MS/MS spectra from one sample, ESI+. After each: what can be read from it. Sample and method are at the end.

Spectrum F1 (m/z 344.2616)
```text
55.0544 4 = C4H7+
57.0700 5 = C4H9+
67.0542 5 = C5H7+
69.0697 7 = C5H9+
76.0214 4 = C2H6NS+
81.0698 9 = C6H9+
83.0854 8 = C6H11+
87.0262 6 = C4H7S+
95.0854 8 = C7H11+
109.1010 6 = C8H13+
240.2684 13 = C16H34N+
298.2558 9 = C18H36NS+ (loss of CH2O2)
327.2359 5 = C19H35O2S+ (loss of NH3)
344.2621 100 = precursor
```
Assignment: C19H38NO2S+; most likely C19H37NO2S as [M+H]+. No structure assigned. Confidence 0.97. RT 388 s. CE 32.
Structure candidates for C19H37NO2S [M+H]+, most likely first: CCCCCCCCCCCCCCCC1NC(C(=O)O)CS1 (in silico) 21%; other 79%

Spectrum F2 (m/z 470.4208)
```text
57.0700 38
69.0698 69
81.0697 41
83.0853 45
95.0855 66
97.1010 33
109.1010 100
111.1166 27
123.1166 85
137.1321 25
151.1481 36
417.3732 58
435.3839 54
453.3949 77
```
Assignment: Not annotated. RT 388 s. CE 32.

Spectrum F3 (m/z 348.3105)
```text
57.0700 30
69.0698 7
71.0854 23 = C5H11+
81.0698 13 = C6H9+
83.0854 10 = C6H11+
85.1010 14 = C6H13+
95.0853 19 = C7H11+
109.1010 11 = C8H13+
123.1165 6
169.0856 7
239.2366 24 = C16H31O+
292.0814 6
313.2734 100 = C19H37O3+ (loss of H2O + NH3)
331.2842 26 = C19H39O4+ (loss of NH3)
```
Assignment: C19H38O4, [M+NH4]+: MG 16:0 or an isomer (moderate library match). Class: monoacylglycerol. RT 388 s. CE 32.

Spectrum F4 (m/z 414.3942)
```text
57.0700 54 = C4H9+
69.0698 100 = C5H9+
71.0855 36 = C5H11+
81.0698 45 = C6H9+
83.0854 81 = C6H11+
95.0854 66 = C7H11+
97.1010 72 = C7H13+
109.1010 62 = C8H13+
111.1167 69 = C8H15+
123.1166 37
125.1323 38 = C9H17+
322.3092 37
368.3152 34
379.3607 48
```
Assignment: Composition C25H52NO3+; not identified further. Another ion of the same compound would help confirm this. Confidence 0.98. RT 389 s. CE 32.

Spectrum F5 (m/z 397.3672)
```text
57.0700 52 = C4H9+
69.0698 100 = C5H9+
71.0854 36 = C5H11+
81.0698 35 = C6H9+
83.0854 79 = C6H11+
85.0283 25
85.1010 25 = C6H13+
95.0854 61 = C7H11+
97.1010 75 = C7H13+
109.1010 59 = C8H13+
111.1166 57 = C8H15+
123.1165 33
125.1323 33 = C9H17+
137.1322 22 = C10H17+
```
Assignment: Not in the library, but it fragments like FA 22:1 offset by +58.0419 = +C3H6O. Likely C25H48O3, observed as [M+H]+. Treat the relationship as a lead only. RT 389 s. CE 32.

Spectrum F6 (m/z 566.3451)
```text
57.0700 10 = C4H9+
69.0697 3
71.0854 7 = C5H11+
81.0697 4 = C6H9+
83.0854 3
85.0283 28 = C4H5O2+
85.1010 4 = C6H13+
95.0854 7 = C7H11+
109.1009 4 = C8H13+
159.0650 4
341.3035 3
425.3254 100 = C25H45O5+
548.3303 5 = C27H51NO8P+ (loss of H2O)
566.3430 18 = precursor
```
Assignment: Composition C27H53NO9P+; not identified further. Likely class: Glycerophospholipids. Confidence 0.96. RT 390 s. CE 32.

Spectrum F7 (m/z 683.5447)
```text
184.0729 15 = C9H12O4+•
353.2657 100
543.4051 3
```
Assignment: Composition C38H76NaO8+; not identified further. Confidence 0.95. RT 391 s. CE 32.

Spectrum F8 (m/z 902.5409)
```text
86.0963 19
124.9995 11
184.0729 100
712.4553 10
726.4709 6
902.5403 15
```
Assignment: Not annotated. RT 392 s. CE 32.

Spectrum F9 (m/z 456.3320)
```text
57.0699 7 = C4H9+
69.0699 7 = C5H9+
95.0492 8 = C6H7O+
95.0853 7 = C7H11+
109.1010 7 = C8H13+
113.0595 6 = C6H9O2+
123.0437 38 = C7H7O2+
137.0595 7 = C8H9O2+
141.0542 22 = C7H9O3+
153.0541 6 = C8H9O3+
165.0542 13 = C9H9O3+
183.0647 100 = C9H11O4+
201.0750 8 = C9H13O5+
439.3050 24 = C25H43O6+ (loss of NH3)
```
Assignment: C25H46NO6+; most likely C25H42O6 as [M+NH4]+. No structure assigned. Confidence 0.96. RT 394 s. CE 32.

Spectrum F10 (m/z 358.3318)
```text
57.0700 14 = C4H9+
67.0542 12 = C5H7+
69.0698 26 = C5H9+
81.0698 19 = C6H9+
83.0854 20 = C6H11+
95.0854 24 = C7H11+
97.1011 19 = C7H13+
109.1011 20 = C8H13+
121.1008 11
248.2453 12
266.2557 22
299.2578 100 = C18H35O3+ (loss of C3H9N)
340.2926 22
341.3047 45 = C21H41O3+ (loss of NH3)
```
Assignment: C21H44NO3+; most likely C21H40O3 as [M+NH4]+. No structure assigned. Confidence 0.91. RT 394 s. CE 32.

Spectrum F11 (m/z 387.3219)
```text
70.0651 7 = C4H8N+
95.0853 3
114.0548 51 = C5H8NO2+
132.0652 100 = C5H10NO3+
255.1198 3
370.2951 18 = C21H40NO4+ (loss of NH3)
```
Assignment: C21H43N2O4+; most likely C21H39NO4 as [M+NH4]+. No structure assigned. Confidence 0.85. RT 395 s. CE 32.

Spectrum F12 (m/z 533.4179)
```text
57.0699 2 = C4H9+
69.0698 4 = C5H9+
81.0698 2 = C6H9+
83.0854 2 = C6H11+
95.0854 3 = C7H11+
97.0648 1 = C6H9O+
109.1010 4 = C8H13+
123.0416 1 = C5H8NaO2+
123.0801 3
123.1165 3
445.4018 5
471.4166 1 = C30H56NaO2+ (loss of CH2O3)
515.4033 10 = C31H56NaO4+ (loss of H2O)
533.4173 100 = precursor
```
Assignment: C31H58NaO5+; most likely C31H58O5 as [M+Na]+. No structure assigned. Another ion of the same compound would help confirm this. Confidence 0.92. RT 396 s. CE 32.

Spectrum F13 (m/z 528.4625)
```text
57.0699 36 = C4H9+
69.0698 70 = C5H9+
81.0697 36 = C6H9+
83.0854 44 = C6H11+
95.0853 56 = C7H11+
97.1010 32 = C7H13+
109.1010 84 = C8H13+
121.1010 26
123.0802 26
123.1166 65
133.1011 29 = C10H13+
457.4037 35 = C31H53O2+ (loss of H9NO3)
475.4133 51 = C31H55O3+ (loss of 2 H2O + NH3)
493.4261 100 = C31H57O4+ (loss of H2O + NH3)
```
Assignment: C31H62NO5+; most likely C31H58O5 as [M+NH4]+. No structure assigned. Confidence 0.99. RT 397 s. CE 32.

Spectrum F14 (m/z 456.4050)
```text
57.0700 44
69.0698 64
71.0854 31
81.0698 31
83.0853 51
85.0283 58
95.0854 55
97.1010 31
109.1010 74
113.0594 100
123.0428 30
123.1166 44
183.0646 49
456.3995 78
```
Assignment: No annotation. RT 398 s. CE 32.

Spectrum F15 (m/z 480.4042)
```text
57.0701 3
60.0808 8 = C3H10N+
69.0698 6 = C5H9+
81.0697 6 = C6H9+
83.0855 3 = C6H11+
85.0283 85 = C4H5O2+
95.0854 7 = C7H11+
104.1068 12 = C5H14NO+
109.1010 8 = C8H13+
123.1165 4
319.2988 3
421.3300 6 = C26H45O4+ (loss of C3H9N)
463.4158 3
480.4030 100 = precursor
```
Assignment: Fragments are those of a acylcarnitine. Mass fits CAR 22:2, C29H53NO4, as [M+H]+. RT 402 s. CE 32.

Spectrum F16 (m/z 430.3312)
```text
95.0856 3
120.0806 100 = C8H10N+
166.0859 89 = C9H12NO2+
430.3289 20 = precursor
```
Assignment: C27H44NO3+; most likely C27H43NO3 as [M+H]+. No structure assigned. Likely class: Carboxylic acids and derivatives. Confidence 0.98. RT 402 s. CE 32.

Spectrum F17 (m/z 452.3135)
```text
57.0699 2 = C4H9+
69.0699 2 = C5H9+
71.0854 2 = C5H11+
81.0698 2 = C6H9+
83.0854 2 = C6H11+
95.0852 3 = C7H11+
97.0645 2 = C6H9O+
109.1010 3 = C8H13+
123.1165 2
188.0679 4 = C9H11NNaO2+
325.2723 2
327.0775 2
434.4089 2
452.3120 100 = precursor
```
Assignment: C27H43NNaO3+; most likely C27H43NO3 as [M+Na]+. No structure assigned. Likely class: Carboxylic acids and derivatives. Another ion of the same compound would help confirm this. Confidence 0.93. RT 403 s. CE 32.

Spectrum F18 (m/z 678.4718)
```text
60.0808 4
86.0963 20 = C5H12N+
124.9996 11 = C2H6O4P+
184.0729 100 = C5H15NO4P+
678.4724 42 = precursor
```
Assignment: Composition C35H69NO9P+; not identified further. Likely class: Glycerophospholipids. Confidence 0.98. RT 404 s. CE 32.

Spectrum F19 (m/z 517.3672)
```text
57.0700 7 = C4H9+
71.0854 6 = C5H11+
72.0443 9 = C3H6NO+
78.0371 7 = C2H8NS+
95.0854 6 = C7H11+
102.0371 11 = C4H8NS+
131.0633 6 = C5H11N2S+
132.0475 10 = C5H10NOS+
149.0741 33 = C5H13N2OS+
239.2367 6 = C16H31O+
261.1261 7
310.2737 32 = C19H36NO2+
387.3033 100 = C21H43N2O2S+
499.3553 41 = C27H51N2O4S+ (loss of H2O)
```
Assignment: C27H53N2O5S+; most likely C27H52N2O5S as [M+H]+. No structure assigned. Likely class: Fatty Acyls. Confidence 0.98. RT 405 s. CE 32.
Structure candidates for C27H52N2O5S [M+H]+, most likely first: CCCCCCCCCCCCCCCC(=O)SCCNC(=O)CCNC(=O)C(O)C(C)(C)CO (in silico) 14%; CC(C)CCCCCCCCCCCCC(=O)SCCNC(=O)CCNC(=O)C(O)C(C)(C)CO (in silico) 3%; other 83%

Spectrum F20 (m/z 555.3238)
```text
57.0700 1 = C4H9+
69.0697 3 = C5H9+
81.0699 2 = C6H9+
83.0852 2 = C6H11+
86.0963 2 = C5H12N+
95.0853 3 = C7H11+
104.1068 9 = C5H14NO+
109.1011 3 = C8H13+
123.0803 1
123.1163 2
184.0724 2 = C7H15KNO2+
212.8368 1
520.4452 2
555.3236 100 = precursor
```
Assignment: C27H52KN2O5S+; most likely C27H52N2O5S as [M+K]+. No structure assigned. Another ion of the same compound would help confirm this. Confidence 0.91. RT 405 s. CE 32.

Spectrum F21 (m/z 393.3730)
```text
67.0542 12 = C5H7+
69.0698 35 = C5H9+
81.0698 22 = C6H9+
83.0854 28 = C6H11+
85.0647 34 = C5H9O+
95.0854 43 = C7H11+
97.1010 17 = C7H13+
109.1010 100 = C8H13+
111.1166 11 = C8H15+
123.1166 43
137.1322 21 = C10H17+
151.1478 41 = C11H19+
375.3625 14 = C26H47O+ (loss of H2O)
393.3725 52 = precursor
```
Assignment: Composition C26H49O2+; not identified further. Confidence 0.97. RT 406 s. CE 32.

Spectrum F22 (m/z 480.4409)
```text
55.0544 7 = C4H7+
57.0700 7 = C4H9+
69.0698 21 = C5H9+
81.0698 10 = C6H9+
83.0855 16 = C6H11+
85.0283 38 = C4H5O2+
95.0854 18 = C7H11+
97.1011 12 = C7H13+
109.1010 28 = C8H13+
111.1167 8 = C8H15+
123.1166 16
151.1481 10 = C11H19+
445.4049 8 = C30H53O2+ (loss of H2O + NH3)
463.4142 100 = C30H55O3+ (loss of NH3)
```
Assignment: Composition C30H58NO3+; not identified further. Another ion of the same compound would help confirm this. Confidence 0.93. RT 407 s. CE 32.

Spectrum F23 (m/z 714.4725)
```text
60.0809 5 = C3H10N+
86.0963 21 = C5H12N+
124.9996 12 = C2H6O4P+
184.0729 100 = C5H15NO4P+
714.4708 40 = precursor
```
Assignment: Composition C38H69NO9P+; not identified further. Likely class: Glycerophospholipids. Confidence 0.90. RT 407 s. CE 32.

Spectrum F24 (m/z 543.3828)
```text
69.0697 6 = C5H9+
72.0443 9 = C3H6NO+
78.0371 8 = C2H8NS+
83.0854 5 = C6H11+
95.0854 7 = C7H11+
102.0371 11 = C4H8NS+
131.0634 7 = C5H11N2S+
132.0474 10 = C5H10NOS+
149.0741 36 = C5H13N2OS+
261.1267 7
294.2789 8 = C19H36NO+
336.2892 25 = C21H38NO2+
413.3188 100 = C23H45N2O2S+
525.3712 38 = C29H53N2O4S+ (loss of H2O)
```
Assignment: C29H55N2O5S+; most likely C29H54N2O5S as [M+H]+. No structure assigned. Confidence 0.93. RT 407 s. CE 32.
Structure candidates for C29H54N2O5S [M+H]+, most likely first: CCCCCCCCC=CCCCCCCCC(=O)SCCNC(=O)CCNC(=O)C(O)C(C)(C)CO (in silico) 11%; other 89%

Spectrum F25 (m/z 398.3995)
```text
57.0700 10 = C4H9+
69.0698 6 = C5H9+
71.0854 7 = C5H11+
81.0699 3
83.0854 5 = C6H11+
85.0283 3
85.1010 4
95.0855 5 = C7H11+
97.1011 4
109.1011 4
339.3253 100 = C22H43O2+ (loss of C3H9N)
381.3737 10 = C25H49O2+ (loss of NH3)
398.3984 99 = precursor
```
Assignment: C25H52NO2+; most likely C25H52NO2 as [M]+. No structure assigned. Confidence 0.81. RT 409 s. CE 32.
Structure candidates for C25H52NO2 [M]+, most likely first: 2-icosanoyloxyethyl(trimethyl)azanium, CCCCCCCCCCCCCCCCCCCC(=O)OCC[N+](C)(C)C (in silico) 19%; other 81%

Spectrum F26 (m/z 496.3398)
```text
57.0700 10 = C4H9+
62.0601 26 = C2H8NO+
71.0854 7 = C5H11+
85.1005 3
95.0854 4 = C7H11+
109.1005 3
155.0107 4
214.2003 3
324.3264 10 = C21H42NO+
355.3203 100 = C22H43O3+
356.3211 4
435.2856 6 = C22H44O6P+ (loss of C2H7NO)
478.3281 31 = C24H49NO6P+ (loss of H2O)
496.3391 43 = precursor
```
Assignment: Fragments are those of a lysophosphatidylethanolamine. Mass fits LPE 19:0, C24H50NO7P, as [M+H]+. RT 410 s. CE 32.

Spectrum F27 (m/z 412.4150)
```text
57.0699 8 = C4H9+
69.0698 36 = C5H9+
81.0698 9 = C6H9+
83.0854 20 = C6H11+
95.0854 17 = C7H11+
97.1011 15 = C7H13+
109.1010 24 = C8H13+
111.1166 14 = C8H15+
123.1165 15
139.0387 12
149.0743 10
151.1479 10 = C11H19+
336.2899 8
395.3880 100 = C26H51O2+ (loss of NH3)
```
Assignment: C26H54NO2+; most likely C26H50O2 as [M+NH4]+. No structure assigned. Confidence 0.95. RT 410 s. CE 32.

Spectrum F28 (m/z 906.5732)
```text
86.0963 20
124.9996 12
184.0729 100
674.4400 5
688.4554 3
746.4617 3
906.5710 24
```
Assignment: Not annotated. RT 410 s. CE 32.

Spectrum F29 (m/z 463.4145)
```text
57.0700 16 = C4H9+
69.0698 43 = C5H9+
71.0854 13 = C5H11+
81.0698 17 = C6H9+
83.0854 26 = C6H11+
95.0854 30 = C7H11+
97.1011 17 = C7H13+
109.1010 58 = C8H13+
121.1010 14
123.1166 30
137.0956 16 = C9H13O+
151.1479 17 = C11H19+
445.4100 27
463.4128 100 = precursor
```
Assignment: Ion formula probably C30H55O3+. Confidence 0.88. RT 414 s. CE 32.

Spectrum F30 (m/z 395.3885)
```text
55.0543 13 = C4H7+
57.0700 15 = C4H9+
69.0698 67 = C5H9+
81.0698 14 = C6H9+
83.0854 36 = C6H11+
95.0854 28 = C7H11+
97.1011 29 = C7H13+
109.1010 43 = C8H13+
111.1167 25 = C8H15+
123.1165 27
125.1323 10 = C9H17+
137.1321 14 = C10H17+
151.1480 18 = C11H19+
395.3879 100 = precursor
```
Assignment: Composition C26H51O2+; not identified further. Confidence 0.99. RT 415 s. CE 32.

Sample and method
Species: Mus musculus
Mass spectrometer: Thermo Q Exactive HF hybrid Orbitrap
Material: liver
Medium: standard chow diet
Study: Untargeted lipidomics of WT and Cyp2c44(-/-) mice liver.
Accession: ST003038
